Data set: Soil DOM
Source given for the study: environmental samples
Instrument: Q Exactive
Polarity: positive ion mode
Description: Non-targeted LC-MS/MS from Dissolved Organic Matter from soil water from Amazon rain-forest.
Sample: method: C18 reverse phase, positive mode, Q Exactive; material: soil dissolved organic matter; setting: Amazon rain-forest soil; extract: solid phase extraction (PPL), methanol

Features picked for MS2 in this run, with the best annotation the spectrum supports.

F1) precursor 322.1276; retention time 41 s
strong (>30%): 278.137 [C15H20NO4+ loss of CO2] 322.129 [C16H20NO6+ (precursor)]
medium (5-30%): 107.072 [C7H9N+•] 192.101 [C11H14NO2+] 260.128 [C15H18NO3+ loss of CH2O3] 262.106 [C14H16NO4+ loss of C2H4O2] 304.118
weak (<5%): 99.043 120.080 [C8H10N+] 162.112 234.148 [C14H20NO2+ loss of C2O4] 276.123 [C15H18NO4+ loss of CH2O2] 290.105 304.084
Ion formula C16H20NO6+; adduct and structure open.

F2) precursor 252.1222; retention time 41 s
strong (>30%): 252.123 [C13H18NO4+ (precursor)]
medium (5-30%): 104.107 [C5H14NO+] 234.110
weak (<5%): 114.055 [C5H8NO2+] 132.101 [C6H14NO2+] 136.075 [C8H10NO+] 152.070 [C8H10NO2+] 164.070 [C9H10NO2+ loss of C4H8O2] 166.049 [C8H8NO3+ loss of C5H10O] 176.070 [C10H10NO2+ loss of C3H8O2] 178.085 [C10H12NO2+ loss of C3H6O2] 179.081 180.064 [C9H10NO3+ loss of C4H8O] 188.107 [C12H14NO+ loss of CH2O2 + H2O] 190.085 [C11H12NO2+ loss of C2H6O2] 192.063 192.100 [C11H14NO2+ loss of C2H4O2] 194.116 [C11H16NO2+ loss of C2H2O2] 206.080 [C11H12NO3+ loss of C2H6O] 206.117 [C12H16NO2+ loss of CH2O2] 207.076 208.096 [C11H14NO3+ loss of C2H4O] 216.102 [C13H14NO2+ loss of 2 H2O] 220.098 234.073 234.090 234.147 235.071
Ion formula C13H18NO4+; adduct and structure open.
Possible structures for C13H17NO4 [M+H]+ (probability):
  Cladosporiumin K, CC(C)=C1NC(=O)C2=C1OC(CC(C)O)CC2=O (0.12)
  cladosporiumin E, CC(C)=C1NC(=O)C(=C(O)C=CCC(C)O)C1=O (0.03)
  other (0.85)

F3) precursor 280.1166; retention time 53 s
strong (>30%): 280.117 [C14H18NO5+ (precursor)]
medium (5-30%): 262.105 [C14H16NO4+ loss of H2O]
weak (<5%): 83.049 [C5H7O+] 99.044 [C5H7O2+] 107.073 111.044 [C6H7O2+] 116.070 [C5H10NO2+] 120.101 126.054 [C6H8NO2+] 134.080 [C5H12NO3+] 138.054 [C7H8NO2+] 161.071 164.069 [C9H10NO2+] 190.085 [C11H12NO2+ loss of C3H6O3] 192.100 [C11H14NO2+ loss of C3H4O3] 194.080 [C10H12NO3+ loss of C4H6O2] 200.106 [C13H14NO+ loss of CH4O4] 206.080 [C11H12NO3+ loss of C3H6O2] 216.102 [C13H14NO2+ loss of CH2O2 + H2O] 218.117 [C13H16NO2+ loss of CH2O3] 220.023 220.097 [C12H14NO3+ loss of C2H4O2] 234.110 235.107 244.096 [C14H14NO3+ loss of 2 H2O] 262.044 262.078 263.101
Ion formula C14H18NO5+; adduct and structure open.

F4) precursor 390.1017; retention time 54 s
strong (>30%): 309.059 [C14H13O8+ loss of CH7NO3] 327.069 [C14H15O9+ loss of CH5NO2] 337.053 [C15H13O9+ loss of 2 H2O + NH3] 355.064 [C15H15O10+ loss of H2O + NH3] 355.102 373.074 [C15H17O11+ loss of NH3]
medium (5-30%): 153.054 [C8H9O3+] 175.074 [C11H11O2+] 177.053 [C10H9O3+] 191.070 [C11H11O3+] 207.028 [C10H7O5+] 207.064 [C11H11O4+] 221.044 [C11H9O5+] 245.079 247.060 [C13H11O5+] 249.039 [C12H9O6+] 263.055 265.070 [C13H13O6+] 273.075 281.065 [C13H13O7+] 291.048 [C14H11O7+ loss of CH9NO4] 291.083 295.044 [C13H11O8+ loss of C2H9NO3] 309.093 323.038 [C14H11O9+ loss of CH9NO2] 327.106 337.090 341.048 [C14H13O10+ loss of CH7NO]
C15H20NO11+; most likely C15H16O11 as [M+NH4]+. No structure assigned.

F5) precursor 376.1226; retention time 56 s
strong (>30%): 277.069 [C14H13O6+ loss of CH9NO4] 295.044 [C13H11O8+ loss of C2H11NO2] 295.080 [C14H15O7+ loss of CH7NO3] 323.075 [C15H15O8+ loss of 2 H2O + NH3] 341.048 341.085 [C15H17O9+ loss of H2O + NH3] 359.094
medium (5-30%): 126.054 128.070 163.075 [C10H11O2+] 177.054 [C10H9O3+] 193.048 [C10H9O4+] 195.064 [C10H11O4+] 203.071 207.065 209.043 [C10H9O5+] 223.057 235.059 [C12H11O5+] 249.075 [C13H13O5+] 259.095 263.055 [C13H11O6+] 309.058 [C14H13O8+ loss of CH9NO2] 313.053 [C13H13O9+ loss of C2H9NO] 314.103 323.039 323.110 344.145 359.056
C15H22NO10+; most likely C15H18O10 as [M+NH4]+. No structure assigned.
